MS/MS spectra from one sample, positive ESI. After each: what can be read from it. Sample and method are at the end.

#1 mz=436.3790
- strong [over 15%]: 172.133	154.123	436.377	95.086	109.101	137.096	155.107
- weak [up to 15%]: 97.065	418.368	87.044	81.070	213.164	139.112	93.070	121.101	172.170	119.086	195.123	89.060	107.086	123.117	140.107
C27H50NO3+; most likely C27H49NO3 as [M+H]+. No structure assigned. Estimated probability 0.83. Observed at 11.5 min.
Fragment ions: m/z 436.377 C27H50NO3+ (precursor) | m/z 418.368 C27H48NO2+ | m/z 213.164 C16H21+ | m/z 172.170 C10H22NO+ | m/z 172.133 C9H18NO2+ | m/z 155.107 C9H15O2+ | m/z 154.123 C9H16NO+ | m/z 140.107 C8H14NO+ | m/z 139.112 C9H15O+ | m/z 137.096 C9H13O+ | m/z 123.117 C9H15+ | m/z 121.101 C9H13+ | m/z 119.086 C9H11+ | m/z 109.101 C8H13+ | m/z 107.086 C8H11+ | m/z 97.065 C6H9O+ | m/z 95.086 C7H11+ | m/z 93.070 C7H9+ | m/z 87.044 C4H7O2+ | m/z 81.070 C6H9+

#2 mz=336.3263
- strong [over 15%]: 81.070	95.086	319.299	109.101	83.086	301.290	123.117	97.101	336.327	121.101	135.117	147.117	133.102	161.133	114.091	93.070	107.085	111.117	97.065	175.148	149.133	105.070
C22H42NO+; most likely C22H41NO as [M+H]+. No structure assigned. Estimated probability 0.95. Observed at 11.8 min.
Fragment ions: m/z 336.327 C22H42NO+ (precursor) | m/z 319.299 C22H39O+ | m/z 301.290 C22H37+ | m/z 175.148 C13H19+ | m/z 161.133 C12H17+ | m/z 149.133 C11H17+ | m/z 147.117 C11H15+ | m/z 135.117 C10H15+ | m/z 133.102 C10H13+ | m/z 123.117 C9H15+ | m/z 121.101 C9H13+ | m/z 114.091 C6H12NO+ | m/z 111.117 C8H15+ | m/z 109.101 C8H13+ | m/z 107.085 C8H11+ | m/z 105.070 C8H9+ | m/z 97.101 C7H13+ | m/z 97.065 C6H9O+ | m/z 95.086 C7H11+ | m/z 93.070 C7H9+ | m/z 83.086 C6H11+ | m/z 81.070 C6H9+

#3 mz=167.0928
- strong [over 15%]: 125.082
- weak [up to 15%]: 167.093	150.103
C7H11N4O+; most likely C7H10N4O as [M+H]+. No structure assigned. Class: Organonitrogen compounds. Estimated probability 0.95. Observed at 11.9 min.
Fragment ions: m/z 167.093 C7H11N4O+ (precursor) | m/z 125.082 C5H9N4+
Chance of each structure for C7H10N4O [M+H]+: CC(=O)Nc1nc(C)nc(C)n1 (in silico): 0.06 | CC(=O)Nc1nnc(C)c(C)n1 (in silico): 0.05 | N-[6-(methylamino)pyrimidin-4-yl]acetamide, CNc1cc(NC(C)=O)ncn1: 0.04 | not listed: 0.85

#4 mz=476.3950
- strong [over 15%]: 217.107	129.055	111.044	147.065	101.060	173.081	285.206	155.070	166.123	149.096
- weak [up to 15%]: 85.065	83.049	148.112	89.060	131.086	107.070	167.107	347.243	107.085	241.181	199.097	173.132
The ion is C26H54NO6+. Estimated probability 0.98. Observed at 11.9 min.
Fragment ions: m/z 217.107 C10H17O5+ | m/z 173.081 C8H13O4+ | m/z 166.123 C10H16NO+ | m/z 155.070 C8H11O3+ | m/z 149.096 C10H13O+ | m/z 147.065 C6H11O4+ | m/z 131.086 C10H11+ | m/z 129.055 C6H9O3+ | m/z 111.044 C6H7O2+ | m/z 107.070 C4H11O3+ | m/z 101.060 C5H9O2+ | m/z 85.065 C5H9O+ | m/z 83.049 C5H7O+

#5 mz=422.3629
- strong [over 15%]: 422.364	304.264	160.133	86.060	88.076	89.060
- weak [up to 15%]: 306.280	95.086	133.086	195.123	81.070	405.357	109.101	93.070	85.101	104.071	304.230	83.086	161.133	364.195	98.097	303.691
The ion is C26H48NO3+. Estimated probability 0.98. Observed at 11.7 min.
Fragment ions: m/z 422.364 C26H48NO3+ (precursor) | m/z 306.280 C20H36NO+ | m/z 304.264 C20H34NO+ | m/z 161.133 C12H17+ | m/z 160.133 C8H18NO2+ | m/z 109.101 C8H13+ | m/z 104.071 C4H10NO2+ | m/z 98.097 C6H12N+ | m/z 95.086 C7H11+ | m/z 93.070 C7H9+ | m/z 88.076 C4H10NO+ | m/z 86.060 C4H8NO+ | m/z 85.101 C6H13+ | m/z 83.086 C6H11+ | m/z 81.070 C6H9+

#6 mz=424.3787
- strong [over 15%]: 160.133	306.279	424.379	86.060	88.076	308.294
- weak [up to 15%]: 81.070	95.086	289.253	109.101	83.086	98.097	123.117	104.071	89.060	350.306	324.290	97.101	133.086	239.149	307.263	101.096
C26H50NO3+; most likely C26H49NO3 as [M+H]+. No structure assigned. Estimated probability 0.72. Observed at 12.1 min.
Fragment ions: m/z 424.379 C26H50NO3+ (precursor) | m/z 350.306 C22H40NO2+ | m/z 324.290 C20H38NO2+ | m/z 308.294 C20H38NO+ | m/z 307.263 C20H35O2+ | m/z 306.279 C20H36NO+ | m/z 160.133 C8H18NO2+ | m/z 123.117 C9H15+ | m/z 109.101 C8H13+ | m/z 104.071 C4H10NO2+ | m/z 98.097 C6H12N+ | m/z 97.101 C7H13+ | m/z 95.086 C7H11+ | m/z 88.076 C4H10NO+ | m/z 86.060 C4H8NO+ | m/z 83.086 C6H11+ | m/z 81.070 C6H9+

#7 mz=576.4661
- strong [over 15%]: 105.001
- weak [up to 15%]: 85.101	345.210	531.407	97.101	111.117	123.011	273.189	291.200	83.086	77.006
The ion is C32H66NO5S+. Class: Carboxylic acids and derivatives. Estimated probability 0.96. Observed at 11.5 min.
Fragment ions: m/z 531.407 C30H59O5S+ | m/z 291.200 C15H31O3S+ | m/z 273.189 C15H29O2S+ | m/z 123.011 C3H7O3S+ | m/z 111.117 C8H15+ | m/z 105.001 C3H5O2S+ | m/z 97.101 C7H13+ | m/z 85.101 C6H13+ | m/z 83.086 C6H11+ | m/z 77.006 C2H5OS+

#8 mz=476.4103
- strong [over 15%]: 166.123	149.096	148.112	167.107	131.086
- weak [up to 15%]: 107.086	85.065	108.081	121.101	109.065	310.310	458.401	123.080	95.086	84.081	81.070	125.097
C30H54NO3+; most likely C30H53NO3 as [M+H]+. No structure assigned. Estimated probability 0.72. Observed at 11.8 min.
Fragment ions: m/z 310.310 C20H40NO+ | m/z 167.107 C10H15O2+ | m/z 166.123 C10H16NO+ | m/z 149.096 C10H13O+ | m/z 148.112 C10H14N+ | m/z 131.086 C10H11+ | m/z 123.080 C8H11O+ | m/z 121.101 C9H13+ | m/z 109.065 C7H9O+ | m/z 108.081 C7H10N+ | m/z 107.086 C8H11+ | m/z 95.086 C7H11+ | m/z 85.065 C5H9O+

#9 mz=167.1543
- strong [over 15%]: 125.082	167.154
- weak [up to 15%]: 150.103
No confident match or formula. Observed at 11.8 min.

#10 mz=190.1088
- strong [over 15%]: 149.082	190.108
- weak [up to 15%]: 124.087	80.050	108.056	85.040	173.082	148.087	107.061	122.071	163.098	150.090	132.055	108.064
The ion is C9H12N5+. Estimated probability 0.99. Observed at 11.6 min.
Fragment ions: m/z 190.108 C9H12N5+ (precursor) | m/z 173.082 C9H9N4+ | m/z 163.098 C8H11N4+ | m/z 149.082 C7H9N4+ | m/z 148.087 C8H10N3+ | m/z 124.087 C6H10N3+ | m/z 122.071 C6H8N3+ | m/z 108.056 C5H6N3+ | m/z 107.061 C6H7N2+ | m/z 80.050 C5H6N+

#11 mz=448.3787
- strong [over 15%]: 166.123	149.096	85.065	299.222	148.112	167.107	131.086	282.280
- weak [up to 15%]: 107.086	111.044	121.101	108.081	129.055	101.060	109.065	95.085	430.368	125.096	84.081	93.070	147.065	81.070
The ion is C28H50NO3+. Estimated probability 0.99. Observed at 11.5 min.
Fragment ions: m/z 430.368 C28H48NO2+ | m/z 282.280 C18H36NO+ | m/z 167.107 C10H15O2+ | m/z 166.123 C10H16NO+ | m/z 149.096 C10H13O+ | m/z 148.112 C10H14N+ | m/z 131.086 C10H11+ | m/z 129.055 C6H9O3+ | m/z 125.096 C8H13O+ | m/z 121.101 C9H13+ | m/z 111.044 C6H7O2+ | m/z 109.065 C7H9O+ | m/z 108.081 C7H10N+ | m/z 107.086 C8H11+ | m/z 101.060 C5H9O2+ | m/z 95.085 C7H11+ | m/z 93.070 C7H9+ | m/z 85.065 C5H9O+ | m/z 84.081 C5H10N+ | m/z 81.070 C6H9+

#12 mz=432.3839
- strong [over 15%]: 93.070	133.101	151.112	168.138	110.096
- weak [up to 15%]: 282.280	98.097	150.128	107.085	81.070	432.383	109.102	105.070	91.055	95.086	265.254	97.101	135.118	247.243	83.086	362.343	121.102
C28H50NO2+; most likely C28H49NO2 as [M+H]+. No structure assigned. Estimated probability 0.77. Observed at 11.8 min.
Fragment ions: m/z 432.383 C28H50NO2+ (precursor) | m/z 282.280 C18H36NO+ | m/z 265.254 C18H33O+ | m/z 168.138 C10H18NO+ | m/z 151.112 C10H15O+ | m/z 150.128 C10H16N+ | m/z 133.101 C10H13+ | m/z 110.096 C7H12N+ | m/z 109.102 C8H13+ | m/z 107.085 C8H11+ | m/z 105.070 C8H9+ | m/z 98.097 C6H12N+ | m/z 97.101 C7H13+ | m/z 95.086 C7H11+ | m/z 93.070 C7H9+ | m/z 91.055 C7H7+ | m/z 81.070 C6H9+

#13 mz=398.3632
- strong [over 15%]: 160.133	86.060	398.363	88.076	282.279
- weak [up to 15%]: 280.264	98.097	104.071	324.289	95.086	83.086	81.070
The ion is C24H48NO3+. Estimated probability 0.99. Observed at 12.1 min.
Fragment ions: m/z 398.363 C24H48NO3+ (precursor) | m/z 324.289 C20H38NO2+ | m/z 282.279 C18H36NO+ | m/z 280.264 C18H34NO+ | m/z 160.133 C8H18NO2+ | m/z 104.071 C4H10NO2+ | m/z 98.097 C6H12N+ | m/z 88.076 C4H10NO+ | m/z 86.060 C4H8NO+

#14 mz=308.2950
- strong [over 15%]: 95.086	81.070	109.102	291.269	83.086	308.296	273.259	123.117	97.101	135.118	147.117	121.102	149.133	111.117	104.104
The ion is C20H38NO+. Estimated probability 1.00. Observed at 11.5 min.
Fragment ions: m/z 308.296 C20H38NO+ (precursor) | m/z 291.269 C20H35O+ | m/z 273.259 C20H33+ | m/z 149.133 C11H17+ | m/z 147.117 C11H15+ | m/z 135.118 C10H15+ | m/z 123.117 C9H15+ | m/z 121.102 C9H13+ | m/z 111.117 C8H15+ | m/z 109.102 C8H13+ | m/z 97.101 C7H13+ | m/z 95.086 C7H11+ | m/z 83.086 C6H11+ | m/z 81.070 C6H9+

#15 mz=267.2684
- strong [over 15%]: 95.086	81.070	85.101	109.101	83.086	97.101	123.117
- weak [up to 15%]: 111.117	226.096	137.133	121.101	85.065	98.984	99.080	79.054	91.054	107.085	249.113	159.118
The ion is C18H35O+. Class: Fatty Acyls. Estimated probability 1.00. Observed at 12.1 min.
Fragment ions: m/z 137.133 C10H17+ | m/z 123.117 C9H15+ | m/z 121.101 C9H13+ | m/z 111.117 C8H15+ | m/z 109.101 C8H13+ | m/z 99.080 C6H11O+ | m/z 97.101 C7H13+ | m/z 95.086 C7H11+ | m/z 85.101 C6H13+ | m/z 85.065 C5H9O+ | m/z 83.086 C6H11+ | m/z 81.070 C6H9+ | m/z 79.054 C6H7+
Chance of each structure for C18H36O2 [M+H-H2O]+: stearic acid, CCCCCCCCCCCCCCCCCC(=O)O: 0.10 | not listed: 0.90

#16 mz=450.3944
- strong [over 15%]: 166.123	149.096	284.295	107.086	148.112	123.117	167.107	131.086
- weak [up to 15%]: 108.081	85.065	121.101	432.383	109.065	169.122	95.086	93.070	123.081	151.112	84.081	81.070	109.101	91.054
The ion is C28H52NO3+. Estimated probability 0.97. Observed at 11.8 min.
Fragment ions: m/z 284.295 C18H38NO+ | m/z 169.122 C10H17O2+ | m/z 167.107 C10H15O2+ | m/z 166.123 C10H16NO+ | m/z 151.112 C10H15O+ | m/z 149.096 C10H13O+ | m/z 148.112 C10H14N+ | m/z 131.086 C10H11+ | m/z 123.117 C9H15+ | m/z 123.081 C8H11O+ | m/z 121.101 C9H13+ | m/z 109.065 C7H9O+ | m/z 108.081 C7H10N+ | m/z 107.086 C8H11+ | m/z 95.086 C7H11+ | m/z 93.070 C7H9+ | m/z 85.065 C5H9O+ | m/z 84.081 C5H10N+

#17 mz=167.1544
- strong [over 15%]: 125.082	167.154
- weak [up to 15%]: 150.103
Unassigned. Observed at 11.7 min.

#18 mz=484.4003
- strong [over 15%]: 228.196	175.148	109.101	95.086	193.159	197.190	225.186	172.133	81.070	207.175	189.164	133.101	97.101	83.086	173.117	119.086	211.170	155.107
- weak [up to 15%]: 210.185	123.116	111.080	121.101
Best ion formula, uncertain: C28H54NO5+. Estimated probability 0.88. Observed at 11.5 min.
Fragment ions: m/z 228.196 C13H26NO2+ | m/z 225.186 C14H25O2+ | m/z 211.170 C13H23O2+ | m/z 210.185 C13H24NO+ | m/z 207.175 C14H23O+ | m/z 197.190 C13H25O+ | m/z 193.159 C13H21O+ | m/z 189.164 C14H21+ | m/z 175.148 C13H19+ | m/z 173.117 C9H17O3+ | m/z 172.133 C9H18NO2+ | m/z 155.107 C9H15O2+ | m/z 133.101 C10H13+ | m/z 123.116 C9H15+ | m/z 121.101 C9H13+ | m/z 119.086 C9H11+ | m/z 111.080 C7H11O+ | m/z 109.101 C8H13+ | m/z 97.101 C7H13+ | m/z 95.086 C7H11+ | m/z 83.086 C6H11+ | m/z 81.070 C6H9+

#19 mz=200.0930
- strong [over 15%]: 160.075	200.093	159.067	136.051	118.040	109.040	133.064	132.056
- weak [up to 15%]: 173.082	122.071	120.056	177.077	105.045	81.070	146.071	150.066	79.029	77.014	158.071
The ion is C10H10N5+. Estimated probability 0.93. Observed at 12.3 min.
Fragment ions: m/z 200.093 C10H10N5+ (precursor) | m/z 173.082 C9H9N4+ | m/z 160.075 C8H8N4+• | m/z 159.067 C8H7N4+ | m/z 133.064 C7H7N3+• | m/z 132.056 C7H6N3+ | m/z 122.071 C6H8N3+ | m/z 120.056 C6H6N3+ | m/z 118.040 C6H4N3+ | m/z 105.045 C6H5N2+

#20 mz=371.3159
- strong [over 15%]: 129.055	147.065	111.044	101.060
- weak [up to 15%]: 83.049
C22H42O4, seen as [M+H]+. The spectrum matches Di(2-ethylhexyl) adipate, CCCCC(CC)COC(=O)CCCCC(=O)OCC(CC)CCCC (MSI level 2). (Lipids and lipid-like molecules > Fatty Acyls). Observed at 12.0 min.
Fragment ions: m/z 147.065 C6H11O4+ | m/z 129.055 C6H9O3+ | m/z 111.044 C6H7O2+ | m/z 101.060 C5H9O2+ | m/z 83.049 C5H7O+

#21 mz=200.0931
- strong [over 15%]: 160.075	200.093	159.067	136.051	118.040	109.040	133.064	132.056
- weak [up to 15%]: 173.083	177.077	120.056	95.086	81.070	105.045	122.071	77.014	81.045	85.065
The ion is C10H10N5+. Estimated probability 0.93. Observed at 11.8 min.
Fragment ions: m/z 200.093 C10H10N5+ (precursor) | m/z 173.083 C9H9N4+ | m/z 160.075 C8H8N4+• | m/z 159.067 C8H7N4+ | m/z 133.064 C7H7N3+• | m/z 132.056 C7H6N3+ | m/z 122.071 C6H8N3+ | m/z 120.056 C6H6N3+ | m/z 118.040 C6H4N3+ | m/z 105.045 C6H5N2+

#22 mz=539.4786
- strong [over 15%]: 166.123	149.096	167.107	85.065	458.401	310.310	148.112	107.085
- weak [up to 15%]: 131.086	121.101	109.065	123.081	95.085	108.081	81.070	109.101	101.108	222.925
C32H63N2O4+; most likely C32H59NO4 as [M+NH4]+. No structure assigned. Estimated probability 0.89. Observed at 11.8 min.
Fragment ions: m/z 310.310 C20H40NO+ | m/z 167.107 C10H15O2+ | m/z 166.123 C10H16NO+ | m/z 149.096 C10H13O+ | m/z 148.112 C10H14N+ | m/z 131.086 C10H11+ | m/z 123.081 C8H11O+ | m/z 121.101 C9H13+ | m/z 109.065 C7H9O+ | m/z 108.081 C7H10N+ | m/z 107.085 C8H11+ | m/z 95.085 C7H11+ | m/z 85.065 C5H9O+ | m/z 81.070 C6H9+

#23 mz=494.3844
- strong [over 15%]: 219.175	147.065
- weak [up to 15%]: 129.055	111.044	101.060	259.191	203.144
The ion is C29H52NO5+. Class: Benzene and substituted derivatives. Estimated probability 1.00. Observed at 11.6 min.
Fragment ions: m/z 259.191 C14H27O4+ | m/z 219.175 C15H23O+ | m/z 147.065 C6H11O4+ | m/z 129.055 C6H9O3+ | m/z 111.044 C6H7O2+ | m/z 101.060 C5H9O2+

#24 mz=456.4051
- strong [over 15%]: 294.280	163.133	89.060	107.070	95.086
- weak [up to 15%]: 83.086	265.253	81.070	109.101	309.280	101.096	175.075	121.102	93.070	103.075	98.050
Best ion formula, uncertain: C27H54NO4+. Estimated probability 0.81. Observed at 12.0 min.
Fragment ions: m/z 294.280 C19H36NO+ | m/z 265.253 C18H33O+ | m/z 163.133 C8H19O3+ | m/z 121.102 C9H13+ | m/z 109.101 C8H13+ | m/z 107.070 C4H11O3+ | m/z 103.075 C5H11O2+ | m/z 101.096 C6H13O+ | m/z 95.086 C7H11+ | m/z 93.070 C7H9+ | m/z 83.086 C6H11+ | m/z 81.070 C6H9+

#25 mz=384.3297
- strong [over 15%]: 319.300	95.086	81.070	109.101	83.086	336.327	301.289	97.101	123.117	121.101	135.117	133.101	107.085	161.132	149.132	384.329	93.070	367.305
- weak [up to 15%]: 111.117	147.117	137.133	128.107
C23H46NOS+; most likely C23H45NOS as [M+H]+. No structure assigned. Estimated probability 0.85. Observed at 11.9 min.
Fragment ions: m/z 384.329 C23H46NOS+ (precursor) | m/z 336.327 C22H42NO+ | m/z 319.300 C22H39O+ | m/z 301.289 C22H37+ | m/z 161.132 C12H17+ | m/z 149.132 C11H17+ | m/z 147.117 C11H15+ | m/z 137.133 C10H17+ | m/z 135.117 C10H15+ | m/z 133.101 C10H13+ | m/z 128.107 C7H14NO+ | m/z 123.117 C9H15+ | m/z 121.101 C9H13+ | m/z 111.117 C8H15+ | m/z 109.101 C8H13+ | m/z 107.085 C8H11+ | m/z 97.101 C7H13+ | m/z 95.086 C7H11+ | m/z 93.070 C7H9+ | m/z 83.086 C6H11+ | m/z 81.070 C6H9+

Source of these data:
Source given for the study: environmental samples
MS platform: Q Exactive
Study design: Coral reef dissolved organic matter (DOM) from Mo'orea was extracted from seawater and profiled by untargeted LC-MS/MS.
Setting: coral reef, Mo'orea
Method: Q Exactive LC-MS/MS, PPL extract
Material: seawater DOM (PPL extract)
Study: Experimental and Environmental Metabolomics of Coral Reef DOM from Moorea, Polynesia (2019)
